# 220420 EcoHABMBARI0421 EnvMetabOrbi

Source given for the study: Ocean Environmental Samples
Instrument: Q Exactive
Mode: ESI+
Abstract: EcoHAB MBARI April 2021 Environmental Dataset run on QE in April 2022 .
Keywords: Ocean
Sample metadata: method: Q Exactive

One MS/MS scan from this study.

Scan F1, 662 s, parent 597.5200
- 312.2535 = 100 = C18H34NO3+
- 76.0396 = 38 = C2H6NO2+
- 330.2643 = 23 = C18H36NO4+
- 237.2213 = 18 = C16H29O+
- 135.1168 = 10 = C10H15+
- 90.0551 = 10 = C3H8NO2+
- 219.2109 = 7 = C16H27+
- 81.0700 = 7 = C6H9+
- 83.0857 = 6 = C6H11+
- 121.1010 = 6 = C9H13+
- 326.2689 = 6 = C19H36NO3+
- 97.1012 = 5 = C7H13+
- 95.0856 = 4 = C7H11+
- 93.0700 = 4 = C7H9+
- 362.3990 = 4
- 456.0576 = 3
- 103.8925 = 3
- 91.8913 = 3
Interpretation: The ion is C35H69N2O5+. Likely class: Carboxylic acids and derivatives.
